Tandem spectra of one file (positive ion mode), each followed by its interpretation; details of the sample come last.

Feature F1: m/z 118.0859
83.0489 2 C5H7O+ (H2O + NH3 lost)
100.0750 12 C5H10NO+ (H2O lost)
101.0594 29 C5H9O2+ (NH3 lost)
118.0859 100 C5H12NO2+ precursor
Best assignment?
The ion is C5H12NO2+. Retention 0.3 min.

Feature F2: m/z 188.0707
118.0665 10
124.0679 5
130.0833 5
142.0562 5
143.0728 15 C10H9N+•
143.1198 4
143.9947 5
144.0767 4
146.0602 68 C9H8NO+ (C2H2O lost)
164.0351 5
165.0574 6
166.0983 6
176.0200 5
188.0709 100 C11H10NO2+ precursor
What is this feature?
The ion is C11H10NO2+. Retention 1.8 min.

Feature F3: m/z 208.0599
116.0495 4
134.0585 3
144.0422 3
148.0388 2
162.0544 100 C9H8NO2+ (CH2O2 lost)
163.0579 8
190.0495 25 C10H8NO3+ (H2O lost)
208.0598 48 C10H10NO4+ precursor
Annotation?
The ion is C10H10NO4+. Retention 2.0 min.

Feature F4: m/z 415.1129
110.9402 2
148.0391 2
162.0544 100 C9H8NO2+
163.0578 7
190.0486 20 C10H8NO3+
191.0485 8
202.0474 2
208.0598 74 C10H10NO4+
209.0659 5
236.0184 3
247.0666 2
367.1592 2
413.1794 2
413.2257 4
What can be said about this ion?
The ion is C20H19N2O8+. Retention 2.1 min.

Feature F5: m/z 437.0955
162.0552 8 C9H8NO2+
195.0795 5 C14H11O+
223.0728 8 C13H12NaO2+
230.0420 100 C10H9NNaO4+
231.0443 11
239.0694 7 C15H11O3+ (C5H7N2NaO5 lost)
241.0858 5 C15H13O3+ (C5H5N2NaO5 lost)
269.0801 11 C16H13O4+ (C4H5N2NaO4 lost)
297.0760 8
323.0950 5
389.1244 13
417.1103 9
418.1221 6
435.1284 10
What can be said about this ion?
The ion is C20H18N2NaO8+. This ion alone may not settle the call. Retention 2.1 min.

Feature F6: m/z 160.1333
86.0592 9 C4H8NO+ (C4H10O lost)
86.0964 85 C5H12N+ (C3H6O2 lost)
98.9741 10
116.9892 5
123.0206 7
132.0775 6
134.9964 5
135.9763 6
137.0150 7
160.1329 100 C8H18NO2+ precursor
Best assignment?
The ion is C8H18NO2+. Retention 2.2 min.

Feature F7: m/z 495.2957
155.1177 3 C8H15N2O+
211.0742 2 C14H11O2+
225.0922 12
226.0943 3
229.2006 2 C11H25N4O+
253.0864 3
271.0964 2
421.2131 5
452.2534 3 C26H34N3O4+ (C2H5N lost)
466.2695 13 C27H36N3O4+ (CH3N lost)
467.2751 5
478.2688 5 C28H36N3O4+ (NH3 lost)
493.2796 2
495.2959 100 C28H39N4O4+ precursor
Identity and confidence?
C28H39N4O4+; most likely C28H38N4O4 as [M+H]+. No structure assigned. Retention 2.3 min.
Candidates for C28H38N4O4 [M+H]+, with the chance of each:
- O=C1CC2NCCCNCCCCN(CCCN1)C(=O)CCc1ccc(O)c(c1)Oc1ccc2cc1 (in silico) (0.08)
- O=C1CC2NCCCNCCCCN(CCCN1)C(=O)C(Cc1ccc(O)cc1)c1cc2ccc1O (in silico) (0.03)
- none of these (0.89)

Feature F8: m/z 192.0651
128.0495 9 C9H6N+ (CH2O2 + H2O lost)
132.0426 4
146.0599 100 C9H8NO+ (CH2O2 lost)
147.0642 4
174.0547 33 C10H8NO2+ (H2O lost)
175.0600 2
192.0647 36 C10H10NO3+ precursor
Which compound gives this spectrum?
The ion is C10H10NO3+. Retention 2.4 min.

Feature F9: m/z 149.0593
107.0499 11
113.9628 3
121.0638 53 C8H9O+ (CO lost)
129.9742 9
138.0460 8
149.0596 100 C9H9O2+ precursor
Annotation?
The ion is C9H9O2+. Possibly formed in the source. Retention 2.6 min.

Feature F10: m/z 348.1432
109.0669 7
137.0610 7
207.0855 6 C8H15O6+ (C10H7N lost)
225.0924 20
267.0981 25
268.1046 6
277.0811 8
285.1092 9
295.0946 100 C18H15O4+ (2 H2O + NH3 lost)
296.0982 12
313.1036 24
314.1098 9
331.1223 8
348.1404 21 C18H22NO6+ precursor
What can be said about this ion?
The ion is C18H22NO6+. Retention 3.4 min.

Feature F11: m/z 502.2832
126.0234 11
135.1165 12 C10H15+
161.1311 9 C12H17+
199.1479 11 C15H19+
281.2280 31 C18H33S+
295.2373 10
299.2324 14
323.2401 21 C20H35OS+ (C5H9NO6 lost)
386.1785 14
448.2546 26
449.2589 13 C25H39NO4S+•
466.2600 100 C25H40NO5S+ (2 H2O lost)
467.2655 22
484.2690 39
What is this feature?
C25H44NO7S+; most likely C25H43NO7S as [M+H]+. No structure assigned. Retention 3.4 min.
Candidates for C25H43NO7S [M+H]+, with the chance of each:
- CC(CC(=O)NCCS(=O)(=O)O)C1CCC2C3C(O)C(O)C4CC(O)CCC4(C)C3CCC12C (in silico) (0.14)
- CC(CC(=O)NCCS(=O)(=O)O)C1CCC2C3C(O)CC4CC(O)CCC4(C)C3CC(O)C12C (0.06)
- none of these (0.80)

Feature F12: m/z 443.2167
117.0332 7 C8H5O+
134.0377 3
145.0269 21 C9H5O2+
149.0594 4 C9H9O2+
177.0542 100 C10H9O3+
178.0594 13
223.0979 4
250.1434 15 C14H20NO3+ (C10H11NO3 lost)
259.0959 3
267.1369 3
267.1721 29
268.1753 7
441.2341 4
443.2197 29 C24H31N2O6+ precursor
Best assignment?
The ion is C24H31N2O6+. Likely class: Cinnamic acids and derivatives. Retention 3.6 min.

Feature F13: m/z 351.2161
81.0690 7 C6H9+
133.0989 5
159.1176 8
211.1452 4
213.1633 7 C16H21+ (C4H10O5 lost)
215.1804 4
233.1175 5
251.1777 6 C19H23+ (CH8O5 lost)
269.1924 4
297.1841 11 C20H25O2+ (3 H2O lost)
315.1953 100 C20H27O3+ (2 H2O lost)
316.1986 25
333.2060 9 C20H29O4+ (H2O lost)
351.2136 18 C20H31O5+ precursor
What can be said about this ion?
C20H31O5+; most likely C20H30O5 as [M+H]+. No structure assigned. Retention 3.7 min.

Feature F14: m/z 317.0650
83.0827 5
133.0602 5
157.0688 5
179.0879 5
203.0307 11
228.0425 8
253.1384 5
254.1429 5
274.0460 31 C14H10O6+•
281.1662 4
297.1535 7
300.2067 4
302.0404 46 C15H10O7+•
317.0652 100 C16H13O7+ precursor
Identity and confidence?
The ion is C16H13O7+. Likely class: Flavonoids. Retention 4.0 min.

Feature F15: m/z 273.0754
107.0486 5 C7H7O+ (C8H6O4 lost)
123.0438 17 C7H7O2+ (C8H6O3 lost)
151.0383 11 C8H7O3+ (C7H6O2 lost)
153.0184 5 C7H5O4+ (C8H8O lost)
153.0704 2
179.0341 19 C9H7O4+ (C6H6O lost)
180.0434 2
189.0581 2
225.0535 3 C14H9O3+ (CH4O2 lost)
226.0614 2 C14H10O3+•
227.0704 3 C14H11O3+ (CH2O2 lost)
254.2011 1
255.0650 6 C15H11O4+ (H2O lost)
273.0754 100 C15H13O5+ precursor
Best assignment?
C15H13O5+; most likely C15H12O5 as [M+H]+. No structure assigned. Likely class: Isoflavonoids. Retention 4.1 min.
Candidates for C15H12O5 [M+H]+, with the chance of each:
- BIDD:ER0071, O=C1c2c(O)cc(O)cc2OCC1c1ccc(O)cc1 (0.52)
- 6-Hydroxydihydrodaidzein, O=C1c2cc(O)c(O)cc2OCC1c1ccc(O)cc1 (0.18)
- 8-Hydroxydihydrodaidzein, O=C1c2ccc(O)c(O)c2OCC1c1ccc(O)cc1 (0.05)
- 7,8-dihydroxy-3-(4-hydroxyphenyl)-3,4-dihydrochromen-2-one, O=C1Oc2c(ccc(O)c2O)CC1c1ccc(O)cc1 (0.04)
- none of these (0.21)

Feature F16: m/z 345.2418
121.0969 8
135.1169 11 C10H15+
147.1176 11
159.1153 8 C12H15+ (C10H18O3 lost)
173.1321 10 C13H17+ (C9H16O3 lost)
253.1938 33 C19H25+ (C3H8O3 lost)
254.2011 10 C19H26+•
271.2036 8
281.2242 17
299.2379 10
315.2305 11 C21H31O2+ (CH2O lost)
327.2316 100 C22H31O2+ (H2O lost)
328.2350 29
345.2418 82 C22H33O3+ precursor
What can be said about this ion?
The ion is C22H33O3+. Retention 4.4 min.

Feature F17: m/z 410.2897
171.1185 16
195.1160 10 C15H15+
197.1322 12 C15H17+
209.1324 11 C16H17+
213.1262 17 C15H17O+ (C8H23NO4 lost)
231.1368 21
257.1541 24
321.2206 54 C23H29O+ (H11NO4 lost)
339.2313 100 C23H31O2+ (H9NO3 lost)
340.2341 24
357.2427 71
358.2456 21
375.2516 65 C23H35O4+ (H2O + NH3 lost)
410.2919 23 C23H40NO5+ precursor
What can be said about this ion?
C23H40NO5+; most likely C23H36O5 as [M+NH4]+. No structure assigned. Likely class: Steroids and steroid derivatives. Retention 4.6 min.
Candidates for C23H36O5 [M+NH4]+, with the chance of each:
- CC(CC(=O)O)C1CCC2C3C(=O)CC4CC(O)CCC4(C)C3CC(O)C12C (0.48)
- CC12CCC(O)CC1CC(=O)C1C2CC(O)C2(C)C(CCCC(=O)O)CCC12 (0.05)
- CC(CCC(=O)O)C1CCC2C3C(O)CC4CC(O)CCC4(C)C3CC3OC312 (0.04)
- none of these (0.43)

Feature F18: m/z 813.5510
323.2331 18
351.2336 19
353.2460 49 C24H33O2+
354.2511 16
355.2596 20
369.2424 48 C24H33O3+
371.2573 80 C24H35O3+
372.2614 16
373.2735 22 C24H37O3+
387.2540 46
389.2706 51
405.2625 100 C24H37O5+
406.2640 26
407.2787 77 C24H39O5+
Identity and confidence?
The ion is C48H77O10+. Retention 4.8 min.

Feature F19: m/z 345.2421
135.1167 9 C10H15+
145.1011 24 C11H13+
147.1152 8
169.1046 7
171.1159 14 C13H15+ (C9H18O3 lost)
185.1343 9
251.1763 9
253.1936 50 C19H25+ (C3H8O3 lost)
254.1976 15
271.1701 7
327.2300 100 C22H31O2+ (H2O lost)
328.2348 15
343.2618 20
345.2456 24
Best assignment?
The ion is C22H33O3+. Likely class: Steroids and steroid derivatives. Retention 5.0 min.
Candidates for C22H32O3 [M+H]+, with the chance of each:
- Medrysone, CC(=O)C1CCC2C3CC(C)C4=CC(=O)CCC4(C)C3C(O)CC12C (0.16)
- CCC1CC2C3CCC4=CC(=O)CCC4C3CCC2(C)C1C(=O)CO (0.04)
- none of these (0.80)

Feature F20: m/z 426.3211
159.1189 5
199.1468 4 C15H19+
213.1627 5 C16H21+
229.1573 4
245.1522 4
247.1702 5
261.1822 4
337.2526 7 C24H33O+ (H11NO4 lost)
355.2626 59 C24H35O2+ (H9NO3 lost)
356.2663 13
373.2731 100 C24H37O3+ (2 H2O + NH3 lost)
374.2779 19
391.2824 13 C24H39O4+ (H2O + NH3 lost)
426.3216 18 C24H44NO5+ precursor
What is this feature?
Level 3: C24H40O5 | [M+NH4]+ | cholic acid or isomer | CC(CCC(=O)O)C1CCC2C3C(O)CC4CC(O)CCC4(C)C3CC(O)C12C. Belongs to Steroids and steroid derivatives. Retention 5.6 min.

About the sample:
Organism: Mus musculus
MS platform: maXis
Preparation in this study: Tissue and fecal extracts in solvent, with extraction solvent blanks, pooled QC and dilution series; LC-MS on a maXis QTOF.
Title: CalTech murine model autism study
